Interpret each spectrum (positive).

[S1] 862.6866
# ++++ (over 70%)
575.5062 [C37H67O4+]	589.4822 [C37H65O5+]	862.6813
# +++ (30 to 70%)
563.4710 [C38H61NO2+•]	565.4877 [C38H63NO2+•]	577.5198 [C37H69O4+]	845.7147
# ++ (10 to 30%)
517.4216	551.5083 [C38H65NO+•]	591.4927
Identity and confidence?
The ion is C55H92NO6+. Likely class: Glycerolipids. tR 9.4 min.

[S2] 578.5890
# ++++ (over 70%)
578.5873 [C38H76NO2+ precursor]
# +++ (30 to 70%)
266.2851 [C18H36N+]	560.5762 [C38H74NO+ loss of H2O]
# ++ (10 to 30%)
312.3272 [C20H42NO+]
# + (up to 10%)
284.2972	576.7550
Identity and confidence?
The ion is C38H76NO2+. tR 8.1 min.

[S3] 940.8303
# ++++ (over 70%)
940.8312 [C60H110NO6+ precursor]
# ++ (10 to 30%)
601.5228 [C39H69O4+]	641.5594	643.5677 [C42H75O4+]
# + (up to 10%)
601.5004	619.5713 [C43H73NO+•]	627.5338 [C41H71O4+]	641.5313	667.5619	923.7983
Identity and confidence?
The ion is C60H110NO6+. tR 10.8 min.

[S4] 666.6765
# ++++ (over 70%)
648.6663 [C43H86NO2+ loss of H2O]	666.6765 [C43H88NO3+ precursor]
# ++ (10 to 30%)
369.3522	631.5345
# + (up to 10%)
266.2795	312.3261 [C20H42NO+]	630.6659	649.5525
What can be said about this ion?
Likely formula C43H87NO3 ([M+H]+, ion C43H88NO3+). tR 9.2 min.

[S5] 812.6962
# ++++ (over 70%)
794.6890 [C48H92NO7+ loss of H2O]
# +++ (30 to 70%)
632.6340 [C42H82NO2+]	812.6976 [C48H94NO8+ precursor]
# ++ (10 to 30%)
264.2686 [C18H34N+]	614.6264 [C42H80NO+]
# + (up to 10%)
184.0727	650.6512
Best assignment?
The ion is C48H94NO8+. tR 8.4 min.

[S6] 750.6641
# ++++ (over 70%)
750.6563 [C46H88NO6+ precursor]
# +++ (30 to 70%)
549.4843
# ++ (10 to 30%)
453.3960 [C28H53O4+]	477.3918	521.4609
# + (up to 10%)
451.3692	479.4086 [C30H55O4+]	491.4078	575.4952	591.5221 [C37H69NO4+•]
What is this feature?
Precursor ion composition C46H88NO6+; no structure assigned. tR 9.4 min.

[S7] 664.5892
# ++++ (over 70%)
629.5529 [C41H73O4+ loss of H2O + NH3]
# +++ (30 to 70%)
367.3199 [C23H43O3+]	647.5646 [C41H75O5+ loss of NH3]	664.5924 [C41H78NO5+ precursor]
# ++ (10 to 30%)
337.2696	339.2904 [C21H39O3+]	365.3100 [C26H39N+•]	552.3410
# + (up to 10%)
263.2286	608.4091
Best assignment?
Likely formula C41H74O5 ([M+NH4]+, ion C41H78NO5+). Likely class: Glycerolipids. tR 8.2 min.

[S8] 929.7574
# ++++ (over 70%)
929.7600 [C59H102NaO6+ precursor]
# ++ (10 to 30%)
601.5186	603.5336
# + (up to 10%)
263.2374 [C18H31O+]	265.2533 [C18H33O+]	339.2895 [C21H39O3+]	575.5076	599.5034	627.5341	883.7732
Best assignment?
Likely formula C59H102O6 ([M+Na]+, ion C59H102NaO6+). tR 10.4 min.

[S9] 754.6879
# ++++ (over 70%)
754.6890 [C46H92NO6+ precursor]
# +++ (30 to 70%)
481.4267 [C30H57O4+]	495.4438 [C31H59O4+]	537.4911 [C34H65O4+]
# ++ (10 to 30%)
453.3984	467.4103 [C29H55O4+]	509.4579 [C32H61O4+]	551.4933	565.5186 [C36H69O4+]
# + (up to 10%)
523.4734 [C33H63O4+]
Which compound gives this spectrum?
The ion is best explained as C46H92NO6+. tR 9.9 min.

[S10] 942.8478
# ++++ (over 70%)
942.8482 [C60H112NO6+ precursor]
# ++ (10 to 30%)
643.5665 [C42H75O4+]	645.5820 [C42H77O4+]	884.7747 [C56H102NO6+ loss of C4H10]	925.8194
# + (up to 10%)
599.5082	601.5216 [C39H69O4+]	619.5648 [C40H75O4+]	655.5652 [C43H75O4+]	857.7648
Which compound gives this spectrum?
The ion is C60H112NO6+. Likely class: Glycerolipids. tR 10.8 min.

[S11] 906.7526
# ++++ (over 70%)
906.7561 [C58H100NO6+ precursor]
# ++ (10 to 30%)
561.4895 [C36H65O4+]	577.5191 [C37H69O4+]
# + (up to 10%)
609.4943	647.4980	649.5187 [C43H69O4+]	888.7328	888.8031	888.8372	889.7265 [C58H97O6+ loss of NH3]
What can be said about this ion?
Likely formula C58H96O6 ([M+NH4]+, ion C58H100NO6+). tR 10.0 min.

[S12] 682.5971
# ++++ (over 70%)
682.5972 [C41H80NO6+ precursor]
# +++ (30 to 70%)
383.3155 [C23H43O4+]	409.3313 [C25H45O4+]	577.5192 [C37H69O4+]
# + (up to 10%)
265.2577	385.3439	664.6556
What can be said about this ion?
Likely formula C41H76O6 ([M+NH4]+, ion C41H80NO6+). Likely class: Glycerolipids. tR 8.9 min.

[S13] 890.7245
# ++++ (over 70%)
577.5192 [C37H69O4+]	591.4993 [C37H67O5+]	617.5142 [C39H69O5+]
# +++ (30 to 70%)
873.7531
# ++ (10 to 30%)
571.4731 [C37H63O4+]	603.5345 [C39H71O4+]
# + (up to 10%)
279.2326 [C18H31O2+]	545.4570 [C35H61O4+]	575.5029 [C37H67O4+]	593.5141 [C37H69O5+]
Identity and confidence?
Ion formula probably C57H96NO6+. tR 9.5 min.

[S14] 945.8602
# ++++ (over 70%)
945.8630 [C59H113N2O6+ precursor]
# ++ (10 to 30%)
645.5770 [C37H77N2O6+]	646.5873
# + (up to 10%)
602.5186	603.5306 [C34H71N2O6+]	604.5376	618.5554	647.5953 [C37H79N2O6+]	648.5964 [C41H78NO4+]	928.8367 [C59H110NO6+ loss of NH3]
Best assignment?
The ion is C59H113N2O6+. This ion alone may not settle the call. tR 10.9 min.

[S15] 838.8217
# ++++ (over 70%)
565.5545 [C37H73O3+]
# +++ (30 to 70%)
838.8159 [C53H108NO5+ precursor]
# ++ (10 to 30%)
537.5259 [C35H69O3+]	551.5013	821.7947 [C53H105O5+ loss of NH3]
# + (up to 10%)
579.5290	761.5092	773.5432	791.5563
Which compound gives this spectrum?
Ion formula probably C53H108NO5+. tR 11.1 min.

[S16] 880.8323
# ++++ (over 70%)
579.5349 [C37H71O4+]	880.8325 [C55H110NO6+ precursor]
# +++ (30 to 70%)
607.5664 [C39H75O4+]
# + (up to 10%)
551.5036 [C35H67O4+]
Best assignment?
Likely formula C55H106O6 ([M+NH4]+, ion C55H110NO6+). tR 11.0 min.

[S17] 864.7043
# ++++ (over 70%)
565.4835 [C35H65O5+]	591.4980 [C37H67O5+]
# +++ (30 to 70%)
577.5191 [C37H69O4+]	597.4903 [C39H65O4+]
# ++ (10 to 30%)
545.4597	567.4406 [C37H59O4+]	569.4556 [C37H61O4+]	599.5018 [C39H67O4+]	847.6847 [C55H91O6+ loss of NH3]	847.7197
What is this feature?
The ion is C55H94NO6+. tR 9.5 min.

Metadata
Source: Homo sapiens
Method: QTOF positive mode
Material: plasma
Dataset: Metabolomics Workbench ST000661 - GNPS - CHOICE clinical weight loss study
